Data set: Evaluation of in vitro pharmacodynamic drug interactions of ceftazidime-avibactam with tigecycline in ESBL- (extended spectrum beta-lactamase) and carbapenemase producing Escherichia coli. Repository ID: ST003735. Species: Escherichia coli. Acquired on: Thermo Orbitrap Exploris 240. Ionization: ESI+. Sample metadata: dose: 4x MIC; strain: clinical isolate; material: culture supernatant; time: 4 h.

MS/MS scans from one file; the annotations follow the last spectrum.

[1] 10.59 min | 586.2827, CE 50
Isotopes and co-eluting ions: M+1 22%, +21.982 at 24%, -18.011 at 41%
strong (>30%): 70.0650 [C4H8N+]
medium (5-30%): 84.0808 [C5H10N+] 86.0602 [C4H8NO+] 87.1048 127.0865 [C6H11N2O+] 129.1027 [C6H13N2O+] 143.0814 [C6H11N2O2+] 171.0772 [C7H11N2O3+] 361.1758 [C19H25N2O5+] 458.2239 [C19H32N5O8+]
[2] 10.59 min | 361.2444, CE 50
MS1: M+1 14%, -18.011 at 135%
strong (>30%): 84.0807 [C5H10N+] 129.1021 [C6H13N2O+]
medium (5-30%): 56.0495 [C3H6N+] 70.0651 [C4H8N+] 74.0600 [C3H8NO+] 84.0444 [C4H6NO+] 86.0965 [C5H12N+] 130.0856 [C6H12NO2+] 198.7679 230.1486
[3] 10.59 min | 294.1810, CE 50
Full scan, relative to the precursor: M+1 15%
strong (>30%): 84.0807 [C5H10N+] 85.0839 120.0808 [C8H10N+] 121.0841
medium (5-30%): 64.9556 104.0576 129.1024 [C6H13N2O+] 130.0866 [C6H12NO2+] 131.0898 147.1128 [C6H15N2O2+] 148.1161 248.8671
[4] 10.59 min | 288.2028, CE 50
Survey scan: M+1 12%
strong (>30%): 70.0651 [C4H8N+] 71.0684
medium (5-30%): 60.0556 72.0719 112.0869 [C5H10N3+] 175.1192 [C6H15N4O2+] 176.1220 177.1238 [C7H17N2O3+] 231.1602 273.1821
weak (<5%): 71.0629 86.0965 [C5H12N+] 98.0600 113.0902
[5] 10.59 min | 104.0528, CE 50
strong (>30%): 56.0494 [C3H6N+] 61.0105 [C2H5S+]
medium (5-30%): 57.0334 58.0652 [C3H8N+] 74.0601
weak (<5%): 87.0443
[6] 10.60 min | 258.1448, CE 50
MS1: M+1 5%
strong (>30%): 84.0444 [C4H6NO+] 84.0807 [C5H10N+] 129.1020 [C6H13N2O+]
medium (5-30%): 98.0964 [C6H12N+] 99.1003 102.0553 [C4H8NO2+] 130.0860 [C6H12NO2+] 147.1131 [C6H15N2O2+] 258.1455 [C11H20N3O4+ precursor]
weak (<5%): 56.0496 [C3H6N+]
[7] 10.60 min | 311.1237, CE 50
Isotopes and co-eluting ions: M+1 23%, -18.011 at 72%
strong (>30%): 84.0445 [C4H6NO+] 119.0491 [C8H7O+] 136.0757 [C8H10NO+]
medium (5-30%): 103.0949 140.9371 160.1975
[8] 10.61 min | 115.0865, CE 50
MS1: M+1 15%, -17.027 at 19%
strong (>30%): 70.0651 [C4H8N+]
medium (5-30%): 115.0865 [C5H11N2O+ precursor]
weak (<5%): 86.0208 86.0499 97.0758
[9] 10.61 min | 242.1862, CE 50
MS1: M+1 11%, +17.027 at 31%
strong (>30%): 84.0809 [C5H10N+] 86.0965 [C5H12N+] 129.1024 [C6H13N2O+] 141.1022 [C7H13N2O+] 225.1603 [C12H21N2O2+]
medium (5-30%): 75.8822 85.0399 [C3H5N2O+] 112.0759 [C6H10NO+] 113.0344 [C4H5N2O2+] 113.1075 [C6H13N2+] 152.1430 [C10H18N+] 197.1653 [C11H21N2O+]
[10] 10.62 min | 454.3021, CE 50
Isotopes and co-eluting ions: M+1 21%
strong (>30%): 70.0650 [C4H8N+]
medium (5-30%): 84.0806 [C5H10N+] 86.0963 [C5H12N+] 98.0599 [C5H8NO+] 126.0551 [C6H8NO2+] 129.1025 [C6H13N2O+] 130.0863 [C6H12NO2+] 147.1134 [C6H15N2O2+] 183.1486 [C10H19N2O+] 211.1437 [C11H19N2O2+] 244.1657 [C11H22N3O3+] 341.2185 [C16H29N4O4+]
weak (<5%): 226.1548 323.2089
[11] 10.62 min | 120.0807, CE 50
strong (>30%): 103.0542 [C8H7+] 120.0807 [C8H10N+ precursor]
medium (5-30%): 56.0494 [C3H6N+] 74.0599 91.0540 [C7H7+] 93.0698 [C7H9+]
weak (<5%): 42.0337 53.9581 57.0332 77.0385 [C6H5+] 95.0491 102.0471 102.0550 118.0653
[12] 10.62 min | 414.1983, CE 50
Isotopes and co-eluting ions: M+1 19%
strong (>30%): 70.0650 [C4H8N+] 86.0601 [C4H8NO+]
medium (5-30%): 84.0441 [C4H6NO+] 84.0809 [C5H10N+] 127.0868 [C6H11N2O+] 130.0502 [C5H8NO3+] 143.0819 [C6H11N2O2+] 147.0768 [C5H11N2O3+] 155.0812 [C7H11N2O2+] 171.0772 [C7H11N2O3+] 244.1290 [C10H18N3O4+]
weak (<5%): 68.0496 244.2982

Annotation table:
1 (586.2827): C24H40N7O10+; most likely C24H39N7O10 as [M+H]+. No structure assigned.
2 (361.2444): C16H33N4O5+; most likely C16H32N4O5 as [M+H]+. No structure assigned. Class: Polypeptides. Estimated probability 1.00.
Structure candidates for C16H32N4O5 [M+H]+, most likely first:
  Thr-Lys-Leu, CC(C)CC(NC(=O)C(CCCCN)NC(=O)C(N)C(C)O)C(=O)O, p=27%
  Thr-Lys-Ile, CCC(C)C(NC(=O)C(CCCCN)NC(=O)C(N)C(C)O)C(=O)O, p=5%
  not listed, p=68%
3 (294.1810): C15H24N3O3+; most likely C15H23N3O3 as [M+H]+. No structure assigned.
Structure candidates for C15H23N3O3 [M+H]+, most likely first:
  phenylalanyllysine, NCCCCC(NC(=O)C(N)Cc1ccccc1)C(=O)O, p=45%
  Lysylphenylalanine, NCCCCC(N)C(=O)NC(Cc1ccccc1)C(=O)O, p=22%
  not listed, p=33%
4 (288.2028): C12H26N5O3+; most likely C12H25N5O3 as [M+H]+. No structure assigned.
5 (104.0528): The ion is C4H10NS+. May be an in-source fragment. Estimated probability 1.00.
6 (258.1448): The ion is C11H20N3O4+. Estimated probability 1.00.
7 (311.1237): C14H19N2O6+; most likely C14H18N2O6 as [M+H]+. No structure assigned.
Structure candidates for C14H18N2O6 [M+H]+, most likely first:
  tyrosylglutamic acid, NC(Cc1ccc(O)cc1)C(=O)NC(CCC(=O)O)C(=O)O, p=46%
  alpha-Glutamyl-Tyrosine, NC(CCC(=O)O)C(=O)NC(Cc1ccc(O)cc1)C(=O)O, p=16%
  Glutamyltyrosine, NC(CCC(=O)NC(Cc1ccc(O)cc1)C(=O)O)C(=O)O, p=8%
  not listed, p=30%
8 (115.0865): The ion is C5H11N2O+. May be an in-source fragment.
9 (242.1862): C12H24N3O2+; most likely C12H23N3O2 as [M+H]+. No structure assigned.
Structure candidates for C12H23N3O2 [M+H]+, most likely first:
  3-(4-aminobutyl)-6-(2-methylpropyl)piperazine-2,5-dione, CC(C)CC1NC(=O)C(CCCCN)NC1=O, p=24%
  3-(4-aminobutyl)-6-[(2S)-butan-2-yl]piperazine-2,5-dione, CCC(C)C1NC(=O)C(CCCCN)NC1=O (in silico), p=4%
  not listed, p=72%
10 (454.3021): C22H40N5O5+; most likely C22H39N5O5 as [M+H]+. No structure assigned. Estimated probability 1.00.
Structure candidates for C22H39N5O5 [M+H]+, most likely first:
  CCC(C)C(N)C(=O)N1CCCC1C(=O)N1CCCC1C(=O)NC(CCCCN)C(=O)O (in silico), p=20%
  not listed, p=80%
11 (120.0807): The ion is C8H10N+. May be an in-source fragment. Estimated probability 1.00.
12 (414.1983): C17H28N5O7+; most likely C17H27N5O7 as [M+H]+. No structure assigned. Class: Polypeptides. Estimated probability 1.00.
